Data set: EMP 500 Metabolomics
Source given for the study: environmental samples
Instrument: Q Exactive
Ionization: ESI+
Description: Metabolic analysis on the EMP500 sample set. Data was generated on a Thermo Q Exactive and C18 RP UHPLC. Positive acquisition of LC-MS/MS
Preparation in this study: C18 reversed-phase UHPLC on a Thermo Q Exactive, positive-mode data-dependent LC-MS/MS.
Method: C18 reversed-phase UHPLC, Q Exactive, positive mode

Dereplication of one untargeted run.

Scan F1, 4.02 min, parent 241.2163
[57.0704:60] "C4H9+";[69.0703:100] "C5H9+";[71.0859:49] "C5H11+";[81.0701:88] "C6H9+";[83.0857:95] "C6H11+";[93.0700:62] "C7H9+";[95.0857:77] "C7H11+";[97.1013:71] "C7H13+";[107.0857:71] "C8H11+";[121.1014:82];[135.1170:71];[149.1328:48];[163.1484:53] "C12H19+";[205.1955:63] "C15H25+"
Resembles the [M+H-H2O]+ spectrum of 16-hydroxypalmitic acid (O=C(O)CCCCCCCCCCCCCCCO, m/z 255.2319); the precursor differs by -CH2. Ion formula C15H29O2+.

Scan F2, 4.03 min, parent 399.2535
[67.0546:8] "C5H7+";[81.0701:7] "C6H9+";[95.0492:9] "C6H7O+";[109.1013:100] "C8H13+";[119.0857:12] "C9H11+";[133.1014:6] "C10H13+";[145.1014:6] "C11H13+";[147.0807:8] "C10H11O+";[159.0807:9] "C11H11O+";[161.0965:6] "C11H13O+";[173.0964:16] "C12H13O+";[201.1275:13] "C14H17O+";[229.1227:11] "C15H17O2+";[381.2425:13] "C25H33O3+"
The ion is C25H35O4+. Class: Prenol lipids. Estimated probability 0.97.

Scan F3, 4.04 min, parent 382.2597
[67.0547:59] "C5H7+";[79.0545:75] "C6H7+";[81.0701:92] "C6H9+";[91.0544:68] "C7H7+";[93.0700:78] "C7H9+";[95.0857:69] "C7H11+";[105.0700:81] "C8H9+";[107.0857:56] "C8H11+";[117.0701:73] "C9H9+";[119.0857:65] "C9H11+";[131.0858:100] "C10H11+";[137.0599:67] "C8H9O2+";[149.0964:51] "C10H13O+";[177.0897:71]
C21H36NO5+; most likely C21H32O5 as [M+NH4]+. No structure assigned. Estimated probability 0.97.

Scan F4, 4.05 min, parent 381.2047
[67.0547:12] "C5H7+";[79.0545:13] "C6H7+";[81.0701:19] "C6H9+";[91.0543:15] "C7H7+";[93.0700:17] "C7H9+";[95.0856:14] "C7H11+";[105.0700:15] "C8H9+";[107.0857:12] "C8H11+";[117.0701:13] "C9H9+";[119.0858:14] "C9H11+";[131.0857:15] "C10H11+";[177.0893:19] "C9H14NaO2+";[353.2097:14] "C21H30NaO3+";[381.2040:100] "precursor"
C22H30NaO4+; most likely C22H30O4 as [M+Na]+. No structure assigned. Estimated probability 0.94.

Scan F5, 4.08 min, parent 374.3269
[67.0547:44] "C5H7+";[69.0704:58] "C5H9+";[81.0702:94] "C6H9+";[85.0649:43] "C5H9O+";[93.0701:50] "C7H9+";[95.0857:100] "C7H11+";[97.0651:50] "C6H9O+";[99.0807:41] "C6H11O+";[107.0857:49] "C8H11+";[109.1014:59] "C8H13+";[121.1013:52];[135.1169:38] "C10H15+";[237.2216:70];[329.2697:73] "C19H37O4+"
C21H44NO4+; most likely C21H40O4 as [M+NH4]+. No structure assigned. Estimated probability 0.94.
